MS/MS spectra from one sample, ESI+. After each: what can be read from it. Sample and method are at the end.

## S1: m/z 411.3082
375.2862 (999) <C24H39O3+ (loss of 2 H2O)>,
251.1983 (929) <C16H27O2+>,
393.2969 (717) <C24H41O4+ (loss of H2O)>,
233.1878 (531) <C16H25O+>,
125.0950 (368) <C8H13O+>,
205.1933 (322) <C15H25+>,
135.1156 (261) <C10H15+>,
121.1002 (257) <C9H13+>,
215.1774 (238) <C16H23+>,
155.1054 (201) <C9H15O2+>,
148.0365 (200),
357.2761 (178) <C24H37O2+ (loss of 3 H2O)>,
223.2034 (161) <C15H27O+>,
191.1048 (151) <C12H15O2+>,
123.1156 (141) <C9H15+>,
148.0431 (124),
148.0295 (124),
137.0948 (119) <C9H13O+>,
347.2917 (109) <C23H39O2+ (loss of CH2O2 + H2O)>,
149.1308 (106) <C11H17+>,
149.0945 (103) <C10H13O+>,
355.2232 (102),
148.0230 (101),
153.1257 (94) <C10H17O+>,
133.1001 (92) <C10H13+>,
139.1102 (92) <C9H15O+>,
148.0499 (92),
191.1774 (86) <C14H23+>,
147.1154 (77) <C11H15+>,
161.1309 (75) <C12H17+>,
277.2133 (73) <C18H29O2+>,
163.1467 (69) <C12H19+>,
145.0997 (67) <C11H13+>,
135.0793 (66) <C9H11O+>,
375.2480 (65),
148.0562 (65)
The ion is C24H43O5+. RT = 10.3 min

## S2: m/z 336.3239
319.2969 (999) <C22H39O+ (loss of NH3)>,
336.3233 (561) <C22H42NO+ (precursor)>,
301.2865 (494) <C22H37+ (loss of H2O + NH3)>,
135.1157 (215) <C10H15+>,
123.1158 (202) <C9H15+>,
121.1002 (193) <C9H13+>,
133.1001 (175) <C10H13+>,
161.1312 (149) <C12H17+>,
147.1155 (148) <C11H15+>,
149.1312 (135) <C11H17+>,
151.0952 (125),
175.1468 (109) <C13H19+>,
128.1059 (97) <C7H14NO+>,
137.1313 (93) <C10H17+>,
163.1467 (73) <C12H19+>,
189.1623 (70),
219.2091 (67) <C16H27+>,
151.1469 (65) <C11H19+>,
142.1214 (62) <C8H16NO+>,
139.1106 (59) <C9H15O+>,
221.2247 (59) <C16H29+>,
235.2395 (57) <C17H31+>,
156.1369 (56) <C9H18NO+>,
254.2452 (55) <C16H32NO+ (loss of C6H10)>,
137.0951 (52) <C9H13O+>,
125.0952 (51) <C8H13O+>,
170.1523 (46) <C10H20NO+>,
240.2303 (45) <C15H30NO+ (loss of C7H12)>,
205.1936 (45) <C15H25+>,
151.1104 (42) <C10H15O+>,
275.2707 (40) <C20H35+ (loss of C2H7NO)>,
165.1623 (40) <C12H21+>,
207.2089 (37),
184.1678 (36),
203.1777 (36),
153.1260 (34)
The ion is C22H42NO+. RT = 10.4 min

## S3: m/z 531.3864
313.2710 (999) <C19H37O3+>,
513.3745 (553) <C29H53O7+ (loss of H2O)>,
275.1464 (526) <C13H23O6+>,
531.3834 (480) <C29H55O8+ (precursor)>,
173.1157 (312) <C9H17O3+>,
155.1052 (222) <C9H15O2+>,
229.1413 (87) <C12H21O4+>,
239.2352 (58) <C16H31O+>,
495.3638 (49) <C29H51O6+ (loss of 2 H2O)>,
148.0317 (43),
257.1357 (38),
148.0391 (35),
137.0947 (32),
148.0454 (26),
148.0253 (25),
259.1513 (23),
311.2548 (23),
467.3703 (19),
203.1260 (19),
235.1078 (19),
183.1361 (18),
257.2454 (18),
148.0183 (17),
148.0521 (17),
513.3284 (16),
123.1158 (16),
125.0950 (15),
513.3388 (15),
284.2636 (13),
459.3912 (13),
357.9453 (12),
183.1003 (12),
221.2242 (11),
251.0861 (11),
348.9251 (11),
525.9300 (10)
C29H55O8+ fits the precursor and fragments; [M+H]+ of C29H54O8. Structure not assigned. RT = 10.4 min

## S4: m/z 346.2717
346.2711 (999) <C22H36NO2+ (precursor)>,
328.2607 (760) <C22H34NO+ (loss of H2O)>,
300.2660 (664) <C21H34N+ (loss of CH2O2)>,
310.2503 (100) <C22H32N+ (loss of 2 H2O)>
The ion is C22H36NO2+. RT = 10.5 min

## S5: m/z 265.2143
265.2139 (999) <C17H29O2+ (precursor)>,
139.1106 (974) <C9H15O+>,
121.1001 (657) <C9H13+>,
135.1156 (576) <C10H15+>,
247.2033 (347) <C17H27O+ (loss of H2O)>,
149.1312 (279) <C11H17+>,
123.1158 (263) <C9H15+>,
149.0947 (240) <C10H13O+>,
219.2090 (181) <C16H27+ (loss of CH2O2)>,
145.0999 (178) <C11H13+>,
163.1103 (175) <C11H15O+>,
135.0793 (173) <C9H11O+>,
133.0998 (172) <C10H13+>,
229.1929 (163) <C17H25+ (loss of 2 H2O)>,
131.0843 (149) <C10H11+>,
191.1777 (142) <C14H23+ (loss of C3H6O2)>,
205.1931 (126) <C15H25+ (loss of C2H4O2)>,
137.1311 (121) <C10H17+>,
215.1772 (121) <C16H23+ (loss of CH6O2)>,
137.0947 (105) <C9H13O+>,
233.1878 (104) <C16H25O+ (loss of CH4O)>,
237.2192 (101) <C16H29O+ (loss of CO)>,
159.1154 (100),
173.1308 (93),
167.1418 (91) <C11H19O+ (loss of C6H10O)>,
125.0948 (87) <C8H13O+>,
151.1103 (84) <C10H15O+>,
177.1260 (79) <C12H17O+ (loss of C5H12O)>,
153.1259 (68) <C10H17O+>,
165.1257 (67) <C11H17O+>,
151.1466 (59) <C11H19+>,
147.1157 (58) <C11H15+>,
127.1105 (57) <C8H15O+>,
181.1206 (55) <C11H17O2+ (loss of C6H12)>,
189.1619 (53) <C14H21+ (loss of C3H8O2)>,
163.1468 (53) <C12H19+>
The ion is C17H29O2+. RT = 10.5 min

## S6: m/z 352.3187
335.2916 (999) <C22H39O2+ (loss of NH3)>,
352.3181 (238) <C22H42NO2+ (precursor)>,
317.2812 (153) <C22H37O+ (loss of H2O + NH3)>,
307.2969 (81) <C21H39O+ (loss of CH3NO)>,
123.1158 (79) <C9H15+>,
135.1157 (68) <C10H15+>,
121.1002 (51) <C9H13+>,
153.1261 (50) <C10H17O+>,
149.1312 (48) <C11H17+>,
299.2707 (47) <C22H35+ (loss of 2 H2O + NH3)>,
187.1465 (45) <C14H19+>,
173.1310 (44) <C13H17+>,
161.1311 (43) <C12H17+>,
137.1313 (41) <C10H17+>,
151.1468 (39),
223.1675 (38),
163.1467 (36),
251.1982 (35),
133.1001 (35),
195.1726 (33),
237.1832 (31),
209.1517 (30),
147.1156 (28),
289.2867 (28),
209.1883 (25),
226.1780 (25),
165.1624 (25),
278.2455 (25),
159.1154 (24),
131.0845 (22),
221.1879 (22),
179.1415 (19),
145.1000 (19),
225.1832 (19),
177.1624 (19),
195.1365 (19)
The ion is C22H42NO2+. RT = 10.5 min

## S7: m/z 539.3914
539.3901 (999) <C31H55O7+ (precursor)>,
245.1361 (354) <C12H21O5+>,
163.1103 (115) <C11H15O+>,
227.1258 (112) <C12H19O4+>,
139.1105 (72) <C9H15O+>,
121.1002 (70) <C9H13+>,
181.1207 (65) <C11H17O2+>,
135.1157 (55) <C10H15+>,
239.2346 (35) <C16H31O+>,
185.1155 (31) <C10H17O3+>,
264.2664 (29),
314.2745 (27),
145.1000 (27) <C11H13+>,
265.2695 (26),
313.2709 (23) <C19H37O3+>,
191.1049 (21) <C12H15O2+>,
521.3782 (14),
139.0741 (11),
167.1053 (11),
149.0946 (11),
123.1158 (11),
173.0946 (11),
209.1152 (10),
137.1313 (9),
283.1521 (8),
521.5088 (7),
265.1417 (7),
332.2845 (7),
131.0846 (6),
503.2942 (6),
175.0145 (5)
The ion is best explained as C31H55O7+. RT = 10.5 min

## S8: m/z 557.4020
313.2710 (999) <C19H37O3+>,
539.3901 (513) <C31H55O7+ (loss of H2O)>,
245.1362 (306) <C12H21O5+>,
301.1620 (284) <C15H25O6+>,
227.1258 (96) <C12H19O4+>,
163.1104 (75) <C11H15O+>,
121.1002 (74) <C9H13+>,
139.1105 (55) <C9H15O+>,
135.1158 (38),
181.1208 (37),
185.1156 (30),
239.2352 (26),
257.2452 (25),
145.1000 (22),
209.1153 (21),
191.1048 (19),
149.0947 (12)
Ion C31H57O8+, likely [M+H]+ of C31H56O8; structure open. RT = 10.5 min

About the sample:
Listed for the study as a whole: Synechococcus, environmental samples
MS platform: Orbitrap Fusion
Preparation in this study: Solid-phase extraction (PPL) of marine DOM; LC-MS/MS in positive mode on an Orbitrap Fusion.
Run details: material: algal extract; method: positive mode MS2, Orbitrap Fusion
Title: DOM Interlab-LCMS 2021 - lab20
Keywords: DOM, Inter-Lab study
